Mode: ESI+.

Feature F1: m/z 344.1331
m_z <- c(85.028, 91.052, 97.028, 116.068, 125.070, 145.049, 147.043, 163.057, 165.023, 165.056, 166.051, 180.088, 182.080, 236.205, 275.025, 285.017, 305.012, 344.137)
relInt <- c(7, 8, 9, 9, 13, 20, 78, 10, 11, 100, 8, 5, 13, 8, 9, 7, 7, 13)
assignment <- c("C4H5O2+", NA, "C5H5O2+", NA, NA, "C6H9O4+ (C9H13NO4 lost)", "C9H7O2+ (C6H15NO6 lost)", NA, NA, NA, NA, NA, "C9H12NO3+ (C6H10O5 lost)", NA, NA, NA, NA, "C15H22NO8+ precursor")
Annotation: Ion formula C15H22NO8+; adduct and structure open. Confidence 1.00. Retention time: 92 s.

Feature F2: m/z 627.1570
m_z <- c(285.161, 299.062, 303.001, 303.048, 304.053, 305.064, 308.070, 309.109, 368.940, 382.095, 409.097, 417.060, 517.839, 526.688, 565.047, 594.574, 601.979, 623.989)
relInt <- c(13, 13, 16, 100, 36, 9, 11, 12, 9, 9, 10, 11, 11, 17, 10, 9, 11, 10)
assignment <- c("C22H21+", "C9H15O11+", NA, "C15H11O7+", NA, "C15H13O7+", NA, NA, NA, NA, "C15H21O13+", NA, NA, NA, NA, NA, NA, NA)
Annotation: Ion formula C27H31O17+; adduct and structure open. Confidence 0.99. Retention time: 123 s.

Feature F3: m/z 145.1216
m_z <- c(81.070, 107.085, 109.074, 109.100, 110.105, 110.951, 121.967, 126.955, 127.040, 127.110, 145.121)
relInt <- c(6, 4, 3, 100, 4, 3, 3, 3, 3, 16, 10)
assignment <- c("C6H9+ (C2H8O2 lost)", NA, NA, "C8H13+ (2 H2O lost)", NA, NA, NA, NA, NA, "C8H15O+ (H2O lost)", "C8H17O2+ precursor")
Annotation: C8H17O2+; most likely C8H16O2 as [M+H]+. No structure assigned. Confidence 0.82. Retention time: 132 s.
Structure candidates for C8H16O2 [M+H]+, most likely first: 0.13 Tetrahydro-2,5-dimethyl-2H-pyranmethanol, CC1CCC(C)(CO)OC1 | 0.87 not listed

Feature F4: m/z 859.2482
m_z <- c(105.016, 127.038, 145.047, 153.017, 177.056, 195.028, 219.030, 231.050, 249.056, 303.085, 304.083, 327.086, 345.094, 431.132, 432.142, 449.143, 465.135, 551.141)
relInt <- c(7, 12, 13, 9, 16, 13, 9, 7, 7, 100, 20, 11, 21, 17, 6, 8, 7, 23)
assignment <- c(NA, "C6H7O3+", NA, "C7H5O4+", NA, "C9H7O5+", NA, "C9H11O7+", NA, "C16H15O6+", NA, "C18H15O6+", "C18H17O7+", "C22H23O9+", NA, "C22H25O10+", NA, NA)
Annotation: C37H47O23+; most likely C37H46O23 as [M+H]+. No structure assigned. Confidence 0.91. Retention time: 147 s.

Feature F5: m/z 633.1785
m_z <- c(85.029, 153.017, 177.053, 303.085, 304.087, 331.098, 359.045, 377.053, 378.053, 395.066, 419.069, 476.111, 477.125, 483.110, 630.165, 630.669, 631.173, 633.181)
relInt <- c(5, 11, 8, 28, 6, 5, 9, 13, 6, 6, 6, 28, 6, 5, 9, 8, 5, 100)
assignment <- c("C4H5O2+", "C7H5O4+", NA, NA, NA, NA, NA, NA, NA, NA, NA, NA, "C19H25O14+ (C9H9NaO lost)", NA, NA, NA, NA, "C28H34NaO15+ precursor")
Annotation: [M+Na]+ of C28H34O15: Hesperidin, COc1ccc(C2CC(=O)c3c(O)cc(OC4OC(COC5OC(C)C(O)C(O)C5O)C(O)C(O)C4O)cc3O2)cc1O, or an isomer much like it. Class: Flavonoids. Confidence 0.94. Retention time: 165 s.
Structure candidates for C28H34O15 [M+Na]+, most likely first: 0.36 Hesperidin, COc1ccc(C2CC(=O)c3c(O)cc(OC4OC(COC5OC(C)C(O)C(O)C5O)C(O)C(O)C4O)cc3O2)cc1O | 0.11 Clematin, COc1cc(C2CC(=O)c3c(O)cc(OC4OC(COC5OC(C)C(O)C(O)C5O)C(O)C(O)C4O)cc3O2)ccc1O | 0.07 Neohesperidin, COc1ccc(C2CC(=O)c3c(O)cc(OC4OC(CO)C(O)C(O)C4OC4OC(C)C(O)C(O)C4O)cc3O2)cc1O | 0.05 COc1cc(C2CC(=O)c3c(O)cc(OC4OC(CO)C(O)C(O)C4OC4OC(C)C(O)C(O)C4O)cc3O2)ccc1O | 0.03 COc1ccc(C2CC(=O)c3c(O)cc(OC4OC(C(O)C5OC(C)C(O)C(O)C5O)C(O)C(O)C4O)cc3O2)cc1O | 0.38 not listed

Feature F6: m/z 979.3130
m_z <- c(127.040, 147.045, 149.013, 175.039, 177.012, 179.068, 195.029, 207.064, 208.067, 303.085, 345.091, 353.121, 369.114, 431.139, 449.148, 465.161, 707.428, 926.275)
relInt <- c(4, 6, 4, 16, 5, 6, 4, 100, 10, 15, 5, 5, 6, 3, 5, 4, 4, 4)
assignment <- c(NA, NA, NA, "C10H7O3+", NA, NA, "C9H7O5+", "C11H11O4+", NA, "C16H15O6+", "C25H13O2+", "C17H21O8+", "C17H21O9+", NA, "C15H29O15+", NA, NA, NA)
Annotation: C45H55O24+; most likely C45H54O24 as [M+H]+. No structure assigned. Confidence 0.91. Retention time: 181 s.

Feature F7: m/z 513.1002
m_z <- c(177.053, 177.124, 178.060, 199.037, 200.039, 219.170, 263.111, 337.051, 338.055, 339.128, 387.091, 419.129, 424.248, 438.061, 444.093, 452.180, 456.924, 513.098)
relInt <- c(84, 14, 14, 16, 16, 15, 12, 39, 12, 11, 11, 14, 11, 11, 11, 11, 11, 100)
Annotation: Ion formula C23H22NaO12+; adduct and structure open. Confidence 0.93. Retention time: 203 s.

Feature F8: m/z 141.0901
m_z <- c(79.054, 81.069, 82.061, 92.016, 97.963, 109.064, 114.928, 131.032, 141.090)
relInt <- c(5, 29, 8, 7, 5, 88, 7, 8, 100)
assignment <- c("C6H7+ (C2H6O2 lost)", "C6H9+ (C2H4O2 lost)", NA, NA, NA, "C7H9O+ (CH4O lost)", NA, NA, "C8H13O2+ precursor")
Annotation: Ion formula C8H13O2+; adduct and structure open. Confidence 0.94. Retention time: 273 s.
Structure candidates for C8H12O2 [M+H]+, most likely first: 0.18 2-methoxy-3-methylcyclohex-2-en-1-one, COC1=C(C)CCCC1=O | 0.07 2-methoxy-5-methylcyclohexa-1,5-dien-1-ol, COC1=C(O)C=C(C)CC1 | 0.03 3-methoxy-5,5-dimethylcyclopent-2-en-1-one, COC1=CC(=O)C(C)(C)C1 | 0.72 not listed

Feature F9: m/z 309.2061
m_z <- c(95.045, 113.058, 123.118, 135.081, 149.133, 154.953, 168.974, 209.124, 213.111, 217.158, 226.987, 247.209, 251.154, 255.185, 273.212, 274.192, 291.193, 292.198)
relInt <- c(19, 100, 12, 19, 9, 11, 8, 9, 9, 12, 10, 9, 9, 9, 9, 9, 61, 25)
assignment <- c(NA, "C6H9O2+ (C12H20O2 lost)", NA, "C9H11O+ (C9H18O3 lost)", "C11H17+ (C7H12O4 lost)", NA, NA, NA, "C11H17O4+ (C7H12 lost)", "C15H21O+ (C3H8O3 lost)", NA, NA, NA, NA, NA, NA, "C18H27O3+ (H2O lost)", NA)
Annotation: Ion formula C18H29O4+; adduct and structure open. Confidence 0.94. Retention time: 325 s.

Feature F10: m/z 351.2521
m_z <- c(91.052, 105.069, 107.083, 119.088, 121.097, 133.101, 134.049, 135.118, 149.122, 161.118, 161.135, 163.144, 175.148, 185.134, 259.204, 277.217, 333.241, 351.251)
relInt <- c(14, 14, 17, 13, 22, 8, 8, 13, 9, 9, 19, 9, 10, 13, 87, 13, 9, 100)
assignment <- c(NA, "C8H9+", NA, NA, NA, "C10H13+", NA, NA, NA, "C8H17O3+ (C13H18O lost)", NA, NA, "C13H19+ (C8H16O4 lost)", NA, "C18H27O+ (C3H8O3 lost)", "C18H29O2+ (C3H6O2 lost)", "C21H33O3+ (H2O lost)", "C21H35O4+ precursor")
Annotation: Ion formula C21H35O4+; adduct and structure open. Confidence 0.98. Retention time: 371 s.

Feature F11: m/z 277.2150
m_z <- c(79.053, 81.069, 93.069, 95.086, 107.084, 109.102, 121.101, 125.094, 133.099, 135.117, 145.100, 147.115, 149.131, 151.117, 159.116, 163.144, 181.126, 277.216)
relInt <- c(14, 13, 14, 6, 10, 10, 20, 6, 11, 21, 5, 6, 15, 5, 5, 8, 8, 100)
assignment <- c("C6H7+ (C12H22O2 lost)", "C6H9+ (C12H20O2 lost)", "C7H9+ (C11H20O2 lost)", "C7H11+ (C11H18O2 lost)", "C8H11+ (C10H18O2 lost)", "C8H13+ (C10H16O2 lost)", "C9H13+ (C9H16O2 lost)", NA, NA, "C10H15+ (C8H14O2 lost)", "C11H13+ (C7H16O2 lost)", "C11H15+ (C7H14O2 lost)", "C11H17+ (C7H12O2 lost)", NA, "C12H15+ (C6H14O2 lost)", NA, NA, "C18H29O2+ precursor")
Annotation: Ion formula C18H29O2+; adduct and structure open. Confidence 0.96. Retention time: 411 s.

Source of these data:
Organism or sample type: Citrus sinensis
MS platform: maXis 4G
Strain: Valencia orange
Material: leaf
Extract: ethanol
Project: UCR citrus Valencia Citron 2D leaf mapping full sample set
